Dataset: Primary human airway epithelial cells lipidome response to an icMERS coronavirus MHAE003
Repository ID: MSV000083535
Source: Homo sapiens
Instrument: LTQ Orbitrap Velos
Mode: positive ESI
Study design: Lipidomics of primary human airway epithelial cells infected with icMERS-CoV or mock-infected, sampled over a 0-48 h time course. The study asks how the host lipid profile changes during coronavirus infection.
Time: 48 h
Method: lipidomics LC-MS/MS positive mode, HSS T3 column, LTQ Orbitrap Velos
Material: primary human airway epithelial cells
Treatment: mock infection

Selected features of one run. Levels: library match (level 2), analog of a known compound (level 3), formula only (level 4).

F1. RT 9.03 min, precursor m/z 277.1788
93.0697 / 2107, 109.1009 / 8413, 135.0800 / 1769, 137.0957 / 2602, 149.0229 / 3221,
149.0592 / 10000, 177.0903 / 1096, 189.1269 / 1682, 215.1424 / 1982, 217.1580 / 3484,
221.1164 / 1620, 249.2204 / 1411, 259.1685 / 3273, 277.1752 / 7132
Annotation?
Composition C17H25O3+; not identified further. Confidence 1.00.
Fragment ions: 259.1685 C17H23O2+ (loss of H2O); 221.1164 C13H17O3+ (loss of C4H8); 217.1580 C15H21O+ (loss of C2H4O2); 215.1424 C15H19O+ (loss of C2H6O2); 189.1269 C13H17O+ (loss of C4H8O2); 177.0903 C11H13O2+ (loss of C6H12O); 149.0592 C9H9O2+ (loss of C8H16O); 149.0229 C8H5O3+ (loss of C9H20); 137.0957 C9H13O+ (loss of C8H12O2); 135.0800 C9H11O+ (loss of C8H14O2); 109.1009 C8H13+ (loss of C9H12O3); 93.0697 C7H9+ (loss of C10H16O3)

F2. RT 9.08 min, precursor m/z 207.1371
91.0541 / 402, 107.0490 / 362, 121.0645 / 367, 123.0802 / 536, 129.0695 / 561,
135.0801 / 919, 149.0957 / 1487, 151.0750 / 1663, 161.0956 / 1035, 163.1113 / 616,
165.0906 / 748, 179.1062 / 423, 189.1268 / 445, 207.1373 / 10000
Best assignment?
Ion C13H19O2+, likely [M+H]+ of C13H18O2; structure open. Confidence 0.78.
Fragment ions: 207.1373 precursor; 189.1268 C13H17O+ (loss of H2O); 179.1062 C11H15O2+ (loss of C2H4); 165.0906 C10H13O2+ (loss of C3H6); 163.1113 C11H15O+ (loss of C2H4O); 161.0956 C11H13O+ (loss of C2H6O); 151.0750 C9H11O2+ (loss of C4H8); 149.0957 C10H13O+ (loss of C3H6O); 135.0801 C9H11O+ (loss of C4H8O); 129.0695 C10H9+ (loss of C3H10O2); 123.0802 C8H11O+ (loss of C5H8O); 121.0645 C8H9O+ (loss of C5H10O); 107.0490 C7H7O+ (loss of C6H12O); 91.0541 C7H7+ (loss of C6H12O2)

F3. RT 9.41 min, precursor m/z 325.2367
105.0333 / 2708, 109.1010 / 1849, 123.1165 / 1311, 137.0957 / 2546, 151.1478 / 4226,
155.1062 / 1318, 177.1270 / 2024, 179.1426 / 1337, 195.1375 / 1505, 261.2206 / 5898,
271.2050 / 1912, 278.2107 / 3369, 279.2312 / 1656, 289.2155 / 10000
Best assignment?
Ion C19H33O4+, likely [M+H]+ of C19H32O4; structure open. Confidence 0.92.
Fragment ions: 289.2155 C19H29O2+ (loss of 2 H2O); 279.2312 C18H31O2+ (loss of CH2O2); 271.2050 C19H27O+ (loss of 3 H2O); 261.2206 C18H29O+ (loss of CH2O2 + H2O); 195.1375 C12H19O2+ (loss of C7H14O2); 179.1426 C12H19O+ (loss of C7H14O3); 177.1270 C12H17O+ (loss of C7H16O3); 155.1062 C9H15O2+ (loss of C10H18O2); 151.1478 C11H19+ (loss of C8H14O4); 137.0957 C9H13O+ (loss of C10H20O3); 123.1165 C9H15+; 109.1010 C8H13+; 105.0333 C7H5O+

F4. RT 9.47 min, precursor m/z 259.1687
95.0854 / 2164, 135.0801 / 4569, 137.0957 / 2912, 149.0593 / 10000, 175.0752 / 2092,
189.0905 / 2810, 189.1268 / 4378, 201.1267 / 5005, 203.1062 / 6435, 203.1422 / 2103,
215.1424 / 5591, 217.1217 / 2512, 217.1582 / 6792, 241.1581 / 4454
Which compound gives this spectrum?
The ion is best explained as C17H23O2+.
Fragment ions: 241.1581 C17H21O+ (loss of H2O); 217.1582 C15H21O+ (loss of C2H2O); 217.1217 C14H17O2+ (loss of C3H6); 215.1424 C15H19O+ (loss of C2H4O); 203.1422 C14H19O+ (loss of C3H4O); 203.1062 C13H15O2+ (loss of C4H8); 201.1267 C14H17O+ (loss of C3H6O); 189.1268 C13H17O+ (loss of C4H6O); 189.0905 C12H13O2+ (loss of C5H10); 175.0752 C11H11O2+ (loss of C6H12); 149.0593 C9H9O2+ (loss of C8H14); 137.0957 C9H13O+ (loss of C8H10O); 135.0801 C9H11O+ (loss of C8H12O); 95.0854 C7H11+ (loss of C10H12O2)

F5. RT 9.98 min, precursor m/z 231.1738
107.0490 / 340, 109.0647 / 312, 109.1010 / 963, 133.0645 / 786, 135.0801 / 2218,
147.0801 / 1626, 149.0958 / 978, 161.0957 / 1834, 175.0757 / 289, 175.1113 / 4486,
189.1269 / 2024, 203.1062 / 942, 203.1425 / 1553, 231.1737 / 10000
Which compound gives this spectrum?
Composition C16H23O+; not identified further. Confidence 0.99.
Fragment ions: 231.1737 precursor; 203.1425 C14H19O+ (loss of C2H4); 189.1269 C13H17O+ (loss of C3H6); 175.1113 C12H15O+ (loss of C4H8); 161.0957 C11H13O+ (loss of C5H10); 149.0958 C10H13O+ (loss of C6H10); 147.0801 C10H11O+ (loss of C6H12); 135.0801 C9H11O+ (loss of C7H12); 133.0645 C9H9O+ (loss of C7H14); 109.1010 C8H13+ (loss of C8H10O); 109.0647 C7H9O+ (loss of C9H14); 107.0490 C7H7O+ (loss of C9H16)

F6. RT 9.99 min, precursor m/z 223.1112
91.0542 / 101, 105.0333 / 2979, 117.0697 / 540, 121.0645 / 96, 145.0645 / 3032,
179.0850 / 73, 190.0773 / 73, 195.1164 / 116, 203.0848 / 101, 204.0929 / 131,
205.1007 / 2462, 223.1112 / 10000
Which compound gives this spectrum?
Ion C16H15O+, likely [M+H]+ of C16H14O; structure open. Confidence 0.92.
Fragment ions: 223.1112 precursor; 205.1007 C16H13+ (loss of H2O); 145.0645 C10H9O+ (loss of C6H6); 117.0697 C9H9+ (loss of C7H6O); 105.0333 C7H5O+ (loss of C9H10)
Possible structures for C16H14O [M+H]+ (probability): 0.27 Dypnone, CC(=CC(=O)c1ccccc1)c1ccccc1; 0.04 2-methyl-1,3-diphenylprop-2-en-1-one, CC(=Cc1ccccc1)C(=O)c1ccccc1; 0.69 something else

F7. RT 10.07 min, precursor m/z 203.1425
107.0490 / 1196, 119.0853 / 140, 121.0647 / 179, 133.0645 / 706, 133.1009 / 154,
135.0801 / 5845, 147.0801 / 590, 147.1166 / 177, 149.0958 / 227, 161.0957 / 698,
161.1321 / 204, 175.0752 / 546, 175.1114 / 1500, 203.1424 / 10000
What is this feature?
Composition C14H19O+; not identified further. Confidence 0.99.
Fragment ions: 203.1424 precursor; 175.1114 C12H15O+ (loss of C2H4); 161.0957 C11H13O+ (loss of C3H6); 147.0801 C10H11O+ (loss of C4H8); 135.0801 C9H11O+ (loss of C5H8); 133.0645 C9H9O+ (loss of C5H10); 107.0490 C7H7O+ (loss of C7H12)

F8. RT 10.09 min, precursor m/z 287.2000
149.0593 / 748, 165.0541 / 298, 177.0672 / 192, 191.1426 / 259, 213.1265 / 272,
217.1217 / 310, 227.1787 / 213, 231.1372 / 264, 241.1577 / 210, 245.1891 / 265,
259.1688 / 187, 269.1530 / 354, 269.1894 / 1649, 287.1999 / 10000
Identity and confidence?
Composition C19H27O2+; not identified further. Confidence 1.00.
Fragment ions: 287.1999 precursor; 269.1894 C19H25O+ (loss of H2O); 259.1688 C17H23O2+ (loss of C2H4); 245.1891 C17H25O+ (loss of C2H2O); 241.1577 C17H21O+ (loss of C2H6O); 231.1372 C15H19O2+ (loss of C4H8); 227.1787 C17H23+ (loss of C2H4O2); 217.1217 C14H17O2+ (loss of C5H10); 213.1265 C15H17O+ (loss of C4H10O); 191.1426 C13H19O+ (loss of C6H8O); 149.0593 C9H9O2+ (loss of C10H18)

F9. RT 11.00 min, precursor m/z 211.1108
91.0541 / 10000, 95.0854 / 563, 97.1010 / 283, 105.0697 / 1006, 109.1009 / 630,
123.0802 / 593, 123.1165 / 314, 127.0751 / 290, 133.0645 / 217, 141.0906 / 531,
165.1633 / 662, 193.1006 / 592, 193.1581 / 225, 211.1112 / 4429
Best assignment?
Ion C15H15O+, likely [M+H]+ of C15H14O; structure open. Likely class: Linear 1,3-diarylpropanoids. Confidence 0.99.
Fragment ions: 211.1112 precursor; 193.1006 C15H13+ (loss of H2O); 123.0802 C8H11O+ (loss of C7H4); 105.0697 C8H9+ (loss of C7H6O); 95.0854 C7H11+ (loss of C8H4O); 91.0541 C7H7+ (loss of C8H8O)

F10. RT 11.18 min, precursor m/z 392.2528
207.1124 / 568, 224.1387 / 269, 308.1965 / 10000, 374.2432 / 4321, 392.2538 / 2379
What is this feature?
Ion C21H34N3O4+, likely [M+H]+ of C21H33N3O4; structure open. Likely class: Benzene and substituted derivatives. Confidence 0.99.
Fragment ions: 392.2538 precursor; 374.2432 C21H32N3O3+ (loss of H2O); 308.1965 C16H26N3O3+ (loss of C5H8O); 207.1124 C11H15N2O2+ (loss of C10H19NO2)
Possible structures for C21H33N3O4 [M+H]+ (probability): 0.04 CC(C)(C)C(=O)Nc1cc(NC(=O)C(C)(C)C)c(O)c(NC(=O)C(C)(C)C)c1 (in silico); 0.04 CC(C)CC(=O)Nc1cc(NC(=O)CC(C)C)c(O)c(NC(=O)CC(C)C)c1 (in silico); 0.03 CCCCC(=O)Nc1cc(NC(=O)CCCC)c(O)c(NC(=O)CCCC)c1 (in silico); 0.89 something else

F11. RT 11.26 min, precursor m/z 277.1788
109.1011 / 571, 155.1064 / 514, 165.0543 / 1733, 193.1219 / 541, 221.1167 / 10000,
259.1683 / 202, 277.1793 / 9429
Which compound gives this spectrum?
Composition C17H25O3+; not identified further. Confidence 1.00.
Fragment ions: 277.1793 precursor; 221.1167 C13H17O3+ (loss of C4H8); 193.1219 C12H17O2+ (loss of C5H8O); 165.0543 C9H9O3+ (loss of C8H16); 155.1064 C9H15O2+ (loss of C8H10O); 109.1011 C8H13+ (loss of C9H12O3)

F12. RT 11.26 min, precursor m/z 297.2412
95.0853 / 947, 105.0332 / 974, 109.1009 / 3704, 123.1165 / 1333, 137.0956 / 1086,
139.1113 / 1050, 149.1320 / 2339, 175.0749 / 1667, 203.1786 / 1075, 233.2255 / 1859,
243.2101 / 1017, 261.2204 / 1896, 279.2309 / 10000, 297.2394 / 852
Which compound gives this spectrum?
Composition C18H33O3+; not identified further. Confidence 1.00.
Fragment ions: 297.2394 precursor; 279.2309 C18H31O2+ (loss of H2O); 261.2204 C18H29O+ (loss of 2 H2O); 243.2101 C18H27+ (loss of 3 H2O); 233.2255 C17H29+ (loss of CH2O2 + H2O); 203.1786 C15H23+ (loss of C3H10O3); 149.1320 C11H17+ (loss of C7H16O3); 139.1113 C9H15O+ (loss of C9H18O2); 137.0956 C9H13O+ (loss of C9H20O2); 123.1165 C9H15+ (loss of C9H18O3); 109.1009 C8H13+ (loss of C10H20O3); 105.0332 C7H5O+ (loss of C11H28O2); 95.0853 C7H11+

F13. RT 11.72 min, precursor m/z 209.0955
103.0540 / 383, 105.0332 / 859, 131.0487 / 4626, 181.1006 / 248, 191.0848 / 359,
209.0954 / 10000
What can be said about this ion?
Putatively Chalcone (C15H12O, [M+H]+): c1ccccc1C(=O)C=Cc1ccccc1. Compound class: Phenylpropanoids and polyketides > Linear 1,3-diarylpropanoids.
Fragment ions: 209.0954 precursor; 191.0848 C15H11+ (loss of H2O); 181.1006 C14H13+ (loss of CO); 131.0487 C9H7O+ (loss of C6H6); 105.0332 C7H5O+ benzoyl; 103.0540 C8H7+ (piece *C=Cc1ccccc1)

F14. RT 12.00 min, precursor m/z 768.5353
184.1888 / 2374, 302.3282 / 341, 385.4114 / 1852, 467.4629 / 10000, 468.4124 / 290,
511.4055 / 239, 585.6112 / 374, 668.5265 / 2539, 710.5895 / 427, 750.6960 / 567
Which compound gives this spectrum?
No annotation.

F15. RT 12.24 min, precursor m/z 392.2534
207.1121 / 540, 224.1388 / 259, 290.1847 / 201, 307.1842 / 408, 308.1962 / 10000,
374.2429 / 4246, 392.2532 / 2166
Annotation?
Ion C21H34N3O4+, likely [M+H]+ of C21H33N3O4; structure open. Likely class: Benzene and substituted derivatives. Confidence 0.99.
Fragment ions: 392.2532 precursor; 374.2429 C21H32N3O3+ (loss of H2O); 308.1962 C16H26N3O3+ (loss of C5H8O); 207.1121 C11H15N2O2+ (loss of C10H19NO2)
Possible structures for C21H33N3O4 [M+H]+ (probability): 0.04 CC(C)(C)C(=O)Nc1cc(NC(=O)C(C)(C)C)c(O)c(NC(=O)C(C)(C)C)c1 (in silico); 0.04 CC(C)CC(=O)Nc1cc(NC(=O)CC(C)C)c(O)c(NC(=O)CC(C)C)c1 (in silico); 0.03 CCCCC(=O)Nc1cc(NC(=O)CCCC)c(O)c(NC(=O)CCCC)c1 (in silico); 0.89 something else

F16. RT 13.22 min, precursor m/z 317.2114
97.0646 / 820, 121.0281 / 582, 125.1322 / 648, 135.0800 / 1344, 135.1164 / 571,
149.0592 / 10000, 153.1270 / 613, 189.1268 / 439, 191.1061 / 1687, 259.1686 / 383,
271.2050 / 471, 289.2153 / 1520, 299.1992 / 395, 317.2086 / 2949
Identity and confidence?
Composition C20H29O3+; not identified further. Confidence 0.99.
Fragment ions: 317.2086 precursor; 289.2153 C19H29O2+ (loss of CO); 271.2050 C19H27O+ (loss of CH2O2); 191.1061 C12H15O2+ (loss of C8H14O); 189.1268 C13H17O+ (loss of C7H12O2); 153.1270 C10H17O+ (loss of C10H12O2); 149.0592 C9H9O2+ (loss of C11H20O); 135.1164 C10H15+ (loss of C10H14O3); 135.0800 C9H11O+ (loss of C11H18O2); 125.1322 C9H17+ (loss of C11H12O3); 121.0281 C7H5O2+ (loss of C13H24O); 97.0646 C6H9O+

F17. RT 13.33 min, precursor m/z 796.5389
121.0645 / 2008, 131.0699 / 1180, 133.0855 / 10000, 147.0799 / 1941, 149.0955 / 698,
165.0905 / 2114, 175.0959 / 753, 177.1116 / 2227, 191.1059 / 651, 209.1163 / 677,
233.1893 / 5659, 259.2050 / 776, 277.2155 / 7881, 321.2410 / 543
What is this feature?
Ion C40H78NO14+, likely [M+NH4]+ of C40H74O14; structure open. Confidence 0.92.
Fragment ions: 321.2410 C20H33O3+; 277.2155 C18H29O2+; 259.2050 C18H27O+; 233.1893 C16H25O+; 209.1163 C12H17O3+; 191.1059 C12H15O2+; 177.1116 C8H17O4+; 175.0959 C8H15O4+; 165.0905 C10H13O2+; 149.0955 C10H13O+; 147.0799 C10H11O+; 133.0855 C6H13O3+; 131.0699 C6H11O3+; 121.0645 C8H9O+
Possible structures for C40H74O14 [M+NH4]+ (probability): 0.46 Triton X-100.13, CC(C)(C)CC(C)(C)c1ccc(OCCOCCOCCOCCOCCOCCOCCOCCOCCOCCOCCOCCOCCO)cc1; 0.13 CCCCCCCCc1ccc(OCCOCCOCCOCCOCCOCCOCCOCCOCCOCCOCCOCCOCCO)cc1; 0.41 something else

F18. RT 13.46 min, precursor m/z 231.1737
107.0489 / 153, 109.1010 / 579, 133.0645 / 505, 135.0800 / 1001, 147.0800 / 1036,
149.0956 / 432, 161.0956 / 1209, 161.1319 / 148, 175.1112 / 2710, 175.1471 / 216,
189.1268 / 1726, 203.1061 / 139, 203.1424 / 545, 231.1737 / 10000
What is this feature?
Composition C16H23O+; not identified further. Confidence 0.99.
Fragment ions: 231.1737 precursor; 203.1424 C14H19O+ (loss of C2H4); 189.1268 C13H17O+ (loss of C3H6); 175.1471 C13H19+ (loss of C3H4O); 175.1112 C12H15O+ (loss of C4H8); 161.1319 C12H17+ (loss of C4H6O); 161.0956 C11H13O+ (loss of C5H10); 149.0956 C10H13O+ (loss of C6H10); 147.0800 C10H11O+ (loss of C6H12); 135.0800 C9H11O+ (loss of C7H12); 133.0645 C9H9O+ (loss of C7H14); 109.1010 C8H13+ (loss of C8H10O); 107.0489 C7H7O+ (loss of C9H16)

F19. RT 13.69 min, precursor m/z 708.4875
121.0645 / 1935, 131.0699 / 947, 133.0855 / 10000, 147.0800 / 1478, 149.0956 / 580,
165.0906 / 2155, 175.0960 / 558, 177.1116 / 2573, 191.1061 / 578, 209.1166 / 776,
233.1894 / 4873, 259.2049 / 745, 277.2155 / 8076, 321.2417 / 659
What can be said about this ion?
Ion C36H70NO12+, likely [M+NH4]+ of C36H66O12; structure open. Confidence 0.90.
Fragment ions: 321.2417 C20H33O3+; 277.2155 C18H29O2+; 259.2049 C18H27O+; 233.1894 C16H25O+; 209.1166 C12H17O3+; 191.1061 C12H15O2+; 177.1116 C8H17O4+; 175.0960 C8H15O4+; 165.0906 C10H13O2+; 149.0956 C10H13O+; 147.0800 C10H11O+; 133.0855 C6H13O3+; 131.0699 C6H11O3+; 121.0645 C8H9O+
Possible structures for C36H66O12 [M+NH4]+ (probability): 0.44 Octoxynol-11, CC(C)(C)CC(C)(C)c1ccc(OCCOCCOCCOCCOCCOCCOCCOCCOCCOCCOCCO)cc1; 0.20 CCCCCCCCc1ccc(OCCOCCOCCOCCOCCOCCOCCOCCOCCOCCOCCO)cc1; 0.36 something else

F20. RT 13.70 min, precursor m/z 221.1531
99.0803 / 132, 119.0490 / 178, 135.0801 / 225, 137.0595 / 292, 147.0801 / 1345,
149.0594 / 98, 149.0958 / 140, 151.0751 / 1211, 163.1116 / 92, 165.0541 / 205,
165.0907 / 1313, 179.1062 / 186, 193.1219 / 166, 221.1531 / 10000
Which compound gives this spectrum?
Composition C14H21O2+; not identified further. Likely class: Organooxygen compounds. Confidence 1.00.
Fragment ions: 221.1531 precursor; 193.1219 C12H17O2+ (loss of C2H4); 179.1062 C11H15O2+ (loss of C3H6); 165.0907 C10H13O2+ (loss of C4H8); 163.1116 C11H15O+ (loss of C3H6O); 151.0751 C9H11O2+ (loss of C5H10); 149.0958 C10H13O+ (loss of C4H8O); 149.0594 C9H9O2+ (loss of C5H12); 147.0801 C10H11O+ (loss of C4H10O); 137.0595 C8H9O2+ (loss of C6H12); 135.0801 C9H11O+ (loss of C5H10O); 119.0490 C8H7O+ (loss of C6H14O); 99.0803 C6H11O+ (loss of C8H10O)

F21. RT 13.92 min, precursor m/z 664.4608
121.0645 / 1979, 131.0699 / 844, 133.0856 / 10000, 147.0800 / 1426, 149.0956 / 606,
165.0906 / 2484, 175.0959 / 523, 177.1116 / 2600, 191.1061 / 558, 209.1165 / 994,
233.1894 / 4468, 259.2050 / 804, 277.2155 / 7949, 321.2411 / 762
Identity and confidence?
Ion C34H66NO11+, likely [M+NH4]+ of C34H62O11; structure open. Likely class: Benzene and substituted derivatives. Confidence 0.97.
Fragment ions: 321.2411 C20H33O3+; 277.2155 C18H29O2+; 259.2050 C18H27O+; 233.1894 C16H25O+; 209.1165 C12H17O3+; 191.1061 C12H15O2+; 177.1116 C8H17O4+; 175.0959 C8H15O4+; 165.0906 C10H13O2+; 149.0956 C10H13O+; 147.0800 C10H11O+; 133.0856 C6H13O3+; 131.0699 C6H11O3+; 121.0645 C8H9O+
Possible structures for C34H62O11 [M+NH4]+ (probability): 0.47 Oxtoxynol-10, CC(C)(C)CC(C)(C)c1ccc(OCCOCCOCCOCCOCCOCCOCCOCCOCCOCCO)cc1; 0.09 CCCCCCCCc1ccc(OCCOCCOCCOCCOCCOCCOCCOCCOCCOCCO)cc1; 0.03 CCCCCC(C)(C)c1ccc(OCCOCCOCCOCCOCCOCCOCCOCCOCCOCCO)cc1; 0.41 something else

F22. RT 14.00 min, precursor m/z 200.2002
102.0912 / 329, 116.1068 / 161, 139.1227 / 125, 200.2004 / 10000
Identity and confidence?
Ion C12H26NO+, likely [M+H]+ of C12H25NO; structure open. Confidence 0.98.
Fragment ions: 200.2004 precursor; 116.1068 C6H14NO+ (loss of C6H12); 102.0912 C5H12NO+ (loss of C7H14)
Possible structures for C12H25NO [M+H]+ (probability): 0.37 Dodecanamide, CCCCCCCCCCCC(N)=O; 0.14 N,N-Dimethyldecanamide, CCCCCCCCCC(=O)N(C)C; 0.05 N-decylacetamide, CCCCCCCCCCNC(C)=O; 0.44 something else

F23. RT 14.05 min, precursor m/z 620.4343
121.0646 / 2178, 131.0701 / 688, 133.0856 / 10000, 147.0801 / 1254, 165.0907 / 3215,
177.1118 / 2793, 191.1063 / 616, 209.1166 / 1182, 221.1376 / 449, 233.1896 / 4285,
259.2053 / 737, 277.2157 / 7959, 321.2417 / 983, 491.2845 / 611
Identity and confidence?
Ion C32H62NO10+, likely [M+NH4]+ of C32H58O10; structure open. Likely class: Benzene and substituted derivatives. Confidence 1.00.
Fragment ions: 491.2845 C24H43O10+ (loss of C8H19N); 321.2417 C20H33O3+; 277.2157 C18H29O2+; 259.2053 C18H27O+; 233.1896 C16H25O+; 221.1376 C10H21O5+; 209.1166 C12H17O3+; 191.1063 C12H15O2+; 177.1118 C8H17O4+; 165.0907 C10H13O2+; 147.0801 C10H11O+; 133.0856 C6H13O3+; 131.0701 C6H11O3+; 121.0646 C8H9O+
Possible structures for C32H58O10 [M+NH4]+ (probability): 0.44 Igepal CA, CC(C)(C)CC(C)(C)c1ccc(OCCOCCOCCOCCOCCOCCOCCOCCOCCO)cc1; 0.14 CCCCCCCCc1ccc(OCCOCCOCCOCCOCCOCCOCCOCCOCCO)cc1; 0.42 something else

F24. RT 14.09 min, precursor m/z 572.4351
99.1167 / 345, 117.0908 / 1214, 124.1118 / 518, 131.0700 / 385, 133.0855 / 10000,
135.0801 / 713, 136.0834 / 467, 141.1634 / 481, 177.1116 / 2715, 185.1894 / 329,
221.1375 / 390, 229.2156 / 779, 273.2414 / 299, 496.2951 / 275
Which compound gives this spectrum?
Ion C28H62NO10+, likely [M+NH4]+ of C28H58O10; structure open. Likely class: Organooxygen compounds. Confidence 0.97.
Fragment ions: 229.2156 C14H29O2+; 177.1116 C8H17O4+; 141.1634 C10H21+; 135.0801 C9H11O+; 133.0855 C6H13O3+; 117.0908 C6H13O2+
Possible structures for C28H58O10 [M+NH4]+ (probability): 0.50 CCCCCCCCCCOCCOCCOCCOCCOCCOCCOCCOCCOCCO; 0.05 CC(C)CCCCCCCOCCOCCOCCOCCOCCOCCOCCOCCOCCO; 0.45 something else

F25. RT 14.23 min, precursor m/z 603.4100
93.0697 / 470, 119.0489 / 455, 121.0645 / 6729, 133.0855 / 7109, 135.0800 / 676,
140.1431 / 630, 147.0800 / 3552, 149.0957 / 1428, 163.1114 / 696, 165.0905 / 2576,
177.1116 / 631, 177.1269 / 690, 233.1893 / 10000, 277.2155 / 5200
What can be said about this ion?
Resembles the [M+H]+ spectrum of Nonoxynol-9 (CCCCCCCCCc1ccc(OCCOCCOCCOCCOCCOCCOCCOCCOCCO)cc1, m/z 617.4259); the precursor differs by -CH2. So [M+H]+ of C32H58O10. The link is tentative.
Fragment ions: 277.2155 C18H29O2+; 233.1893 C16H25O+; 177.1116 C8H17O4+; 165.0905 C10H13O2+; 147.0800 C10H11O+; 133.0855 C6H13O3+; 121.0645 C8H9O+

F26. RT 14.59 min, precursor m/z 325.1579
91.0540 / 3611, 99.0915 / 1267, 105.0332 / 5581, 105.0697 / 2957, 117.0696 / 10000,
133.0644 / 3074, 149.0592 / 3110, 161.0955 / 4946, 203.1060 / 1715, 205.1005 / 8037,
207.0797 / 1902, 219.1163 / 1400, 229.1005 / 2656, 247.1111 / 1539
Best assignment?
Composition C24H21O+; not identified further. Confidence 0.95.
Fragment ions: 247.1111 C18H15O+ (loss of C6H6); 229.1005 C18H13+ (loss of C6H8O); 219.1163 C17H15+ (loss of C7H6O); 207.0797 C15H11O+ (loss of C9H10); 205.1005 C16H13+ (loss of C8H8O); 161.0955 C11H13O+ (loss of C13H8); 133.0644 C9H9O+ (loss of C15H12); 117.0696 C9H9+; 105.0697 C8H9+; 105.0332 C7H5O+; 91.0540 C7H7+

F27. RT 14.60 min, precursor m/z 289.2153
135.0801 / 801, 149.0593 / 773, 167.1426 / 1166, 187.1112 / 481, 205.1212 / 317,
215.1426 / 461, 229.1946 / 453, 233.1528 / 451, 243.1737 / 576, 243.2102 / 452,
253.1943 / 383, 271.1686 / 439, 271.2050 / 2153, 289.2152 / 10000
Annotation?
Composition C19H29O2+; not identified further. Confidence 1.00.
Fragment ions: 289.2152 precursor; 271.2050 C19H27O+ (loss of H2O); 253.1943 C19H25+ (loss of 2 H2O); 243.2102 C18H27+ (loss of CH2O2); 243.1737 C17H23O+ (loss of C2H6O); 233.1528 C15H21O2+ (loss of C4H8); 229.1946 C17H25+ (loss of C2H4O2); 215.1426 C15H19O+ (loss of C4H10O); 205.1212 C13H17O2+ (loss of C6H12); 187.1112 C13H15O+ (loss of C6H14O); 167.1426 C11H19O+ (loss of C8H10O); 149.0593 C9H9O2+ (loss of C10H20); 135.0801 C9H11O+ (loss of C10H18O)

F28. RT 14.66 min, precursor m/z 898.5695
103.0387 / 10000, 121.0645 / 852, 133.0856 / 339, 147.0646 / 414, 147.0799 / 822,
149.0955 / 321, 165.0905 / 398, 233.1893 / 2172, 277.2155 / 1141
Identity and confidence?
Ion C44H84NO17+, likely [M+NH4]+ of C44H80O17; structure open. Confidence 0.97.
Fragment ions: 277.2155 C18H29O2+; 233.1893 C16H25O+; 147.0799 C10H11O+; 147.0646 C6H11O4+; 121.0645 C8H9O+; 103.0387 C4H7O3+
Possible structures for C44H80O17 [M+NH4]+ (probability): 0.26 CCCCCCCCc1ccc(OCCOCCOCCOCCOCCOCCOCCOCCOCCOCCOCCOCCOCCOCCOCC(=O)O)cc1; 0.09 CC(C)(C)CC(C)(C)c1ccc(OCCOCCOCCOCCOCCOCCOCCOCCOCCOCCOCCOCCOCCOCCOCC(=O)O)cc1 (in silico); 0.65 something else

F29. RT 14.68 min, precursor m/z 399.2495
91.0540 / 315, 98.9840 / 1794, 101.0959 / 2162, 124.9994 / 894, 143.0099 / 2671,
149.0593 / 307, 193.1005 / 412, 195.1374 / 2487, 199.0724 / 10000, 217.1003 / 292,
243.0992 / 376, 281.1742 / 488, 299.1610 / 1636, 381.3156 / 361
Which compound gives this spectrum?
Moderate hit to Tri(butoxyethyl)phosphate, CCCCOCCOP(=O)(OCCOCCCC)OCCOCCCC; C18H39O7P as [M+H]+. The formula is firmer than the structure.
Fragment ions: 299.1610 C12H28O6P+ (loss of C6H12O); 243.0992 C8H20O6P+ (loss of C10H20O); 199.0724 C6H16O5P+; 143.0099 C2H8O5P+; 124.9994 C2H6O4P+

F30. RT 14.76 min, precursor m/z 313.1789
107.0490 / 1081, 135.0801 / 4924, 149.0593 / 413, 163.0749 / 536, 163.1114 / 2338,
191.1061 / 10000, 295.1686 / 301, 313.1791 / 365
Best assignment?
Composition C20H25O3+; not identified further. Confidence 1.00.
Fragment ions: 313.1791 precursor; 191.1061 C12H15O2+ (loss of C8H10O); 163.1114 C11H15O+ (loss of C9H10O2); 163.0749 C10H11O2+ (loss of C10H14O); 149.0593 C9H9O2+ (loss of C11H16O); 135.0801 C9H11O+ (loss of C11H14O2); 107.0490 C7H7O+
